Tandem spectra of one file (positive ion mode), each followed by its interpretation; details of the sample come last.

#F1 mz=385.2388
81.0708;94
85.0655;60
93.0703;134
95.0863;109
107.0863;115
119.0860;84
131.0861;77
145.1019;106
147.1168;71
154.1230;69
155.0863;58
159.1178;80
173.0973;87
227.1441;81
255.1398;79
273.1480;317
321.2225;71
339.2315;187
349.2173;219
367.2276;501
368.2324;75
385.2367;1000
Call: Peaks explained: 367.2276 C24H31O3+, 349.2173 C24H29O2+, 93.0703 C7H9+. Composition C24H33O4+; not identified further. Likely class: Steroids and steroid derivatives. Elutes at 238 s.

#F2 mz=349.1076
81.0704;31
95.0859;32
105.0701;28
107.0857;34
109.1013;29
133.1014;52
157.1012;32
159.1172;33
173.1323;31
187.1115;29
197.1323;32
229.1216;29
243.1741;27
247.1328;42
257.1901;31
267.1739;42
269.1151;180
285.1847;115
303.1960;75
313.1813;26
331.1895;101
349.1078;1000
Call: Fragments: 269.1151 C15H18NaO3+, 247.1328 C15H19O3+, 133.1014 C10H13+. C16H22NaO5S+; most likely C16H22O5S as [M+Na]+. No structure assigned. Elutes at 247 s.

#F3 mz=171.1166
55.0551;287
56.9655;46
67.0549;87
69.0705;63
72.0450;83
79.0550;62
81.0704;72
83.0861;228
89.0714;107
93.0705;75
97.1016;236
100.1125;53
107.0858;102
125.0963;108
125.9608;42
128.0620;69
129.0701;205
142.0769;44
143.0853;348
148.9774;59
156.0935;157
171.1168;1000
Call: Peaks explained: 143.0853 C11H11+, 129.0701 C10H9+, 107.0858 C8H11+, 83.0861 C6H11+, 67.0549 C5H7+, 55.0551 C4H7+. Composition C13H15+; not identified further. Elutes at 243 s.

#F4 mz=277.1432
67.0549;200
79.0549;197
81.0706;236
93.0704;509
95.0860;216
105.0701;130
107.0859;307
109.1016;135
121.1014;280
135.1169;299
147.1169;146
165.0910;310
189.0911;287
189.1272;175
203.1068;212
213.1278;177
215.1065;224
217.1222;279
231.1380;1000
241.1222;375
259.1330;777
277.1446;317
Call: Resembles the [M+H]+ spectrum of 7alpha-Hydroxydehydrocostus lactone (C=C1CCC2(O)C(=C)C(=O)OC2C2C(=C)CCC12, m/z 247.1329); the precursor differs by +CH2O. That gives C16H20O4 ([M+H]+). Treat the relationship as a lead only. Elutes at 249 s.

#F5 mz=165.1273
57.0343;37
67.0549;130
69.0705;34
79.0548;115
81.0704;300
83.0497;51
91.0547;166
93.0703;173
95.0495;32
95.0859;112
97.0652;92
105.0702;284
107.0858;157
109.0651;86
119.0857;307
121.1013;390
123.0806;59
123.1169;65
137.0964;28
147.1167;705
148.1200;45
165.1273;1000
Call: Main product ions: 147.1167 C11H15+, 121.1013 C9H13+, 119.0857 C9H11+, 81.0704 C6H9+. Composition C11H17O+; not identified further. Likely class: Organooxygen compounds. Possibly formed in the source. Elutes at 242 s.

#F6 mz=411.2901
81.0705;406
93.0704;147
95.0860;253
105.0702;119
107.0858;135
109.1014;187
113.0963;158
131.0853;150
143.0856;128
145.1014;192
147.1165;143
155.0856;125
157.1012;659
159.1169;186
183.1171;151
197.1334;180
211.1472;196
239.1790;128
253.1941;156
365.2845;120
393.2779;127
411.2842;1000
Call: Not annotated. Elutes at 241 s.

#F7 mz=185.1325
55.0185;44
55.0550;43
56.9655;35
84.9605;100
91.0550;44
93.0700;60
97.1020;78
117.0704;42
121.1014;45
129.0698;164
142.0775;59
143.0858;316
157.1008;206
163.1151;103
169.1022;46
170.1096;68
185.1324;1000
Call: Assigned ions: 157.1008 C12H13+, 143.0858 C11H11+. Composition C14H17+; not identified further. Elutes at 249 s.

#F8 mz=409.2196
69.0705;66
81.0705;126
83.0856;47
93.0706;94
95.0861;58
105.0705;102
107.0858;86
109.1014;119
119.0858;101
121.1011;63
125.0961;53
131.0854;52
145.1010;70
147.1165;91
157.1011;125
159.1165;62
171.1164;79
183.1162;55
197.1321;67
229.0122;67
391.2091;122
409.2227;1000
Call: Ion formula probably C20H34NaO7+. Likely class: Prenol lipids. Elutes at 235 s.
Structure candidates for C20H34O7 [M+Na]+, most likely first: 0.14 Rhodojaponin VI, CC1(O)CC23CC(O)C4(O)C(C(O)C(O)C4(C)C)C(C)(O)C2CCC1C3O; 0.86 something else

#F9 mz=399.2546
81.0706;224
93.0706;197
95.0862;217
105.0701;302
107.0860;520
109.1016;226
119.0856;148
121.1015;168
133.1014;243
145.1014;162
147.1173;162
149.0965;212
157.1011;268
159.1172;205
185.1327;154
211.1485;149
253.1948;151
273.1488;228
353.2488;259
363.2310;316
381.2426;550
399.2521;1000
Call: Composition C25H35O4+; not identified further. Elutes at 250 s.

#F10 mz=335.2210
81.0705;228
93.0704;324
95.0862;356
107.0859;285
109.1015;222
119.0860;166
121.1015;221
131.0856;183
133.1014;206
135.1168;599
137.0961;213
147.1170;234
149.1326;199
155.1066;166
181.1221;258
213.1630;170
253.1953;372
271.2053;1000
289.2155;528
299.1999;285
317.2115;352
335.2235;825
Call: Peaks explained: 271.2053 C19H27O+, 135.1168 C10H15+. C20H31O4+; most likely C20H30O4 as [M+H]+. No structure assigned. Elutes at 232 s.
Structure candidates for C20H30O4 [M+H]+, most likely first: 0.17 Agathic acid, C=C1CCC2C(C)(C(=O)O)CCCC2(C)C1CCC(C)=CC(=O)O; 0.11 C=CC1(C)CC(O)C2(CCC3C(C)(C(=O)O)CCCC3(C)C2=O)C1; 0.07 CC1(C(=O)O)CCCC2(C)C3CCC4CC3(CCC12)CC4C(=O)O; 0.65 something else

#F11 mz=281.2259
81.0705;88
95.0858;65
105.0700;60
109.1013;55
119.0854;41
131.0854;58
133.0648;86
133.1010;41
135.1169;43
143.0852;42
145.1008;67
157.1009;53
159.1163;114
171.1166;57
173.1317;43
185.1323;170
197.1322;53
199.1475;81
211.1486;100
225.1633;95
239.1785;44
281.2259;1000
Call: Peaks explained: 211.1486 C16H19+, 185.1323 C14H17+, 159.1163 C12H15+, 145.1008 C11H13+, 95.0858 C7H11+, 81.0705 C6H9+. Composition C21H29+; not identified further. Elutes at 243 s.

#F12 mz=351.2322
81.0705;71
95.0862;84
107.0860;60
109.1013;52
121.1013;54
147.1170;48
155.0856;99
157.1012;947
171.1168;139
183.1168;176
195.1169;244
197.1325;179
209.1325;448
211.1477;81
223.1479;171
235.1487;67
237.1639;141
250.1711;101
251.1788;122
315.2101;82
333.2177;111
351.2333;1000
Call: Assigned ions: 209.1325 C16H17+, 195.1169 C15H15+, 157.1012 C12H13+. Composition C24H31O2+; not identified further. Elutes at 232 s.

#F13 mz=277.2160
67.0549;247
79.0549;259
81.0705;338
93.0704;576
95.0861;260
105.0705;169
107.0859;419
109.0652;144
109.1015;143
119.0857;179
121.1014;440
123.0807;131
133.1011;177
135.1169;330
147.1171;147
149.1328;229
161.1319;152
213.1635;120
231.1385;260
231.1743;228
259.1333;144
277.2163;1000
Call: Assigned ions: 121.1014 C9H13+, 107.0859 C8H11+, 93.0704 C7H9+. Composition C18H29O2+; not identified further. Elutes at 247 s.

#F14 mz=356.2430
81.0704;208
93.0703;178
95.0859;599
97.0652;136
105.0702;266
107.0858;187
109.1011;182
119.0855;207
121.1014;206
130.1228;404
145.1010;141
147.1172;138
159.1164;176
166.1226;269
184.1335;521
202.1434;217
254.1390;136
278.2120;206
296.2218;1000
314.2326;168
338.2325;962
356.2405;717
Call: Unknown. Elutes at 241 s.

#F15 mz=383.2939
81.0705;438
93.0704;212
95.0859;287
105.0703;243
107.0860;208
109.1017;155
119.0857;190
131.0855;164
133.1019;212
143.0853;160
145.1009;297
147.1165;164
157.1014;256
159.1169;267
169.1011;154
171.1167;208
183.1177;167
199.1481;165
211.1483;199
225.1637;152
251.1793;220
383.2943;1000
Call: Peaks explained: 145.1009 C11H13+, 81.0705 C6H9+. Composition C26H39O2+; not identified further. Likely class: Steroids and steroid derivatives. Elutes at 234 s.

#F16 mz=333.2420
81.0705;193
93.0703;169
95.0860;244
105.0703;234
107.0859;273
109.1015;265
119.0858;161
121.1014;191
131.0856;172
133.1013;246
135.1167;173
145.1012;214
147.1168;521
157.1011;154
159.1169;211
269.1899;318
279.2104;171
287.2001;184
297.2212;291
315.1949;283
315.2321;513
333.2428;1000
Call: Fragments: 315.2321 C21H31O2+, 147.1168 C11H15+. Composition C21H33O3+; not identified further. Likely class: Steroids and steroid derivatives. Elutes at 239 s.

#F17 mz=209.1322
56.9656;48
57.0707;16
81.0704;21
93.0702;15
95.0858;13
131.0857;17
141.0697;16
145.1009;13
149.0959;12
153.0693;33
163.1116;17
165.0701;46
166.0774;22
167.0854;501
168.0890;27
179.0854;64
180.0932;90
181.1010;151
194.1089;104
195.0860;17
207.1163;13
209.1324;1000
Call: Composition C16H17+; not identified further. Elutes at 245 s.

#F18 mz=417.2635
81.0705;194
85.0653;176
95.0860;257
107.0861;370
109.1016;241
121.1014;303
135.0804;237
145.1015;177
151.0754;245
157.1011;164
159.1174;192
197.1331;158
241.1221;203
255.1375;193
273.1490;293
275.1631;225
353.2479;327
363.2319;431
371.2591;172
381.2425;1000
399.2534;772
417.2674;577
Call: Unknown. Elutes at 252 s.

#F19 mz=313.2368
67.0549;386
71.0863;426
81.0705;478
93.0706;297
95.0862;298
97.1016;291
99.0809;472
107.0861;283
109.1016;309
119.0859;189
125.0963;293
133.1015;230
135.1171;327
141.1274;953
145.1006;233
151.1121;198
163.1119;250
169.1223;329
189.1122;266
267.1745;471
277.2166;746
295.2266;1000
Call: Fragment formulas: 295.2266 C18H31O3+, 277.2166 C18H29O2+, 141.1274 C9H17O+, 81.0705 C6H9+. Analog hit: 8-hydroxy-8-(3-octyloxiran-2-yl)octanoic acid | CCCCCCCCC1OC1C(O)CCCCCCC(=O)O | [M+H-H2O]+ | delta +15.9949 | +O. That gives C18H33O4+. The scaffold is a hypothesis. Elutes at 251 s.

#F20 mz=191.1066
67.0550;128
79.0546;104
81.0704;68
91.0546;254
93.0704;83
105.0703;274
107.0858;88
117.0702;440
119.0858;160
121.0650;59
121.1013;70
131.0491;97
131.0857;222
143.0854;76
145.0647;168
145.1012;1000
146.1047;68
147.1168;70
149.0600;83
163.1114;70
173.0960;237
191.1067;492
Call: Assigned ions: 145.1012 C11H13+, 117.0702 C9H9+, 105.0703 C8H9+. C12H14O2, [M+H]+: CCC=Cc1oc(O)c2c1CCC=C2 or an isomer (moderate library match). Elutes at 236 s.

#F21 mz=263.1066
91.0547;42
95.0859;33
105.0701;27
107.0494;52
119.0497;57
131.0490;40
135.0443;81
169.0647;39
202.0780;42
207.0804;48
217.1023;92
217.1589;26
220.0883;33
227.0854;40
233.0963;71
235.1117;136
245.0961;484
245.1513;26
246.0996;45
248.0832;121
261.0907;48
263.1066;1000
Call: Main product ions: 245.0961 C18H13O+, 235.1117 C17H15O+, 233.0963 C17H13O+, 217.1023 C17H13+, 135.0443 C8H7O2+, 119.0497 C8H7O+. Composition C18H15O2+; not identified further. Elutes at 254 s.

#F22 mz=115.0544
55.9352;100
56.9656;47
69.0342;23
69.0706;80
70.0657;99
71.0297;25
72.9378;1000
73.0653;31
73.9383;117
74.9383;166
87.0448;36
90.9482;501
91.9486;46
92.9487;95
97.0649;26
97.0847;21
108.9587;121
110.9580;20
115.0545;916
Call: Unassigned. Elutes at 239 s.

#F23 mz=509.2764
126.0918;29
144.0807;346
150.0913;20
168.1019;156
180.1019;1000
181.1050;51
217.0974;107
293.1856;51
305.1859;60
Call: Unassigned. Elutes at 233 s.

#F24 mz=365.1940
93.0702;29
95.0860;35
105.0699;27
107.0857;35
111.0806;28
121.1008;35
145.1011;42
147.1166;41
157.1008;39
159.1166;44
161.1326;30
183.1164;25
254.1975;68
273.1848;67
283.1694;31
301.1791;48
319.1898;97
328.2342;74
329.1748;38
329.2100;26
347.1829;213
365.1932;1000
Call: Composition C18H30NaO6+; not identified further. Another ion of the same compound would help confirm this. Elutes at 245 s.

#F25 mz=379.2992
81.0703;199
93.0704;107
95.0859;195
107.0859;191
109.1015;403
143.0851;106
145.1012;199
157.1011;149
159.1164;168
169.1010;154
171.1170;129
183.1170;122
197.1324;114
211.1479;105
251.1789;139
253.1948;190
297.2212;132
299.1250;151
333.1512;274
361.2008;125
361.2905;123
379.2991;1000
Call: Peaks explained: 145.1012 C11H13+, 109.1015 C8H13+, 81.0703 C6H9+. Composition C27H39O+; not identified further. Elutes at 241 s.

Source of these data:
Organism or sample type: Rattus norvegicus
Acquired on: Q Exactive
Treatment: control diet
Material: feces
Extract: methanol-water methanol-water (1:1)
Strain: Sprague Dawley
Method: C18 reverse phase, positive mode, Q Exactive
Latitude and longitude as deposited: 42.06 N, 87.67 W
Time: time point 2
Title: ONR Primary - Stool and Plasma
Repository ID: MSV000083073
